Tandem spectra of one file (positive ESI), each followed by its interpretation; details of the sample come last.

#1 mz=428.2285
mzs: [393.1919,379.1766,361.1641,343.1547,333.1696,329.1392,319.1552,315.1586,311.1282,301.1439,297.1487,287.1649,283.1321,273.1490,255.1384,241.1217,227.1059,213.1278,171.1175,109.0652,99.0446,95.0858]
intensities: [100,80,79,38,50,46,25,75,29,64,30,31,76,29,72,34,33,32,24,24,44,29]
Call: Likely formula C21H30O8 ([M+NH4]+, ion C21H34NO8+). (p = 0.97). Elutes at 501 s.
Peak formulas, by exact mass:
  95.0858 C7H11+
  99.0446 C5H7O2+
  109.0652 C7H9O+
  171.1175 C13H15+
  213.1278 C15H17O+
  287.1649 C18H23O3+
  297.1487 C19H21O3+
  301.1439 C18H21O4+
  311.1282 C19H19O4+
  319.1552 C18H23O5+
  329.1392 C19H21O5+ (loss of C2H13NO3)
  333.1696 C19H25O5+ (loss of C2H9NO3)
  343.1547 C20H23O5+ (loss of CH11NO3)
  379.1766 C20H27O7+ (loss of CH7NO)
  393.1919 C21H29O7+ (loss of H2O + NH3)

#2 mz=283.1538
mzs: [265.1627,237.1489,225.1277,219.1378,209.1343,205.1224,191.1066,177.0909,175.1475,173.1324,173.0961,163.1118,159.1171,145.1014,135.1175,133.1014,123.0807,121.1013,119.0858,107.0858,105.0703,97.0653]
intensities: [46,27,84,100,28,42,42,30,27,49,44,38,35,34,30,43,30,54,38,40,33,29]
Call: Likely formula C15H22O5 ([M+H]+, ion C15H23O5+). (p = 0.92). Elutes at 503 s.
Candidates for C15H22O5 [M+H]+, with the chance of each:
  0.10 artemisinin, CC1CCC2C(C)C(=O)OC3OC4(C)CCC1C32OO4
  0.06 CC1CCC2CC(=O)OC3(C)OC4(C)CCC1C23OO4
  0.03 CC1CCC2C(C)C(=O)OC2C(C)(C=O)C1CC(=O)O
  0.81 none of these
Peak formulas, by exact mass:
  97.0653 C6H9O+
  105.0703 C8H9+
  107.0858 C8H11+
  119.0858 C9H11+
  121.1013 C9H13+
  123.0807 C8H11O+
  133.1014 C10H13+
  135.1175 C10H15+
  159.1171 C12H15+
  163.1118 C11H15O+
  173.1324 C13H17+
  177.0909 C11H13O2+
  191.1066 C12H15O2+ (loss of C3H8O3)
  205.1224 C13H17O2+ (loss of C2H6O3)
  219.1378 C14H19O2+ (loss of CH2O2 + H2O)
  237.1489 C14H21O3+ (loss of CH2O2)

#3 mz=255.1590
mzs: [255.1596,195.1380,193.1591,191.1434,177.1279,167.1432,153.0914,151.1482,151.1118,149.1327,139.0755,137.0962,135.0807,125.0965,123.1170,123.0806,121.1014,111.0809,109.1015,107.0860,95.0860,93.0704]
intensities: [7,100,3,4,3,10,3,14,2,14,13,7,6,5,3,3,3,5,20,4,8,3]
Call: The ion is C14H23O4+. (p = 0.99). Elutes at 504 s.
Peak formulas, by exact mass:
  95.0860 C7H11+
  109.1015 C8H13+
  111.0809 C7H11O+
  125.0965 C8H13O+
  135.0807 C9H11O+
  137.0962 C9H13O+
  139.0755 C8H11O2+
  149.1327 C11H17+
  151.1482 C11H19+
  167.1432 C11H19O+ (loss of C3H4O3)
  191.1434 C13H19O+ (loss of CH2O2 + H2O)
  195.1380 C12H19O2+ (loss of C2H4O2)
  255.1596 C14H23O4+ precursor

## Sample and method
Source given for the study: environmental samples
Acquired on: Q Exactive
Preparation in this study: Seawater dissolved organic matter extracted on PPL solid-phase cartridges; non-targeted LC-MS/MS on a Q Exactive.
Extract: PPL solid-phase extraction
Setting: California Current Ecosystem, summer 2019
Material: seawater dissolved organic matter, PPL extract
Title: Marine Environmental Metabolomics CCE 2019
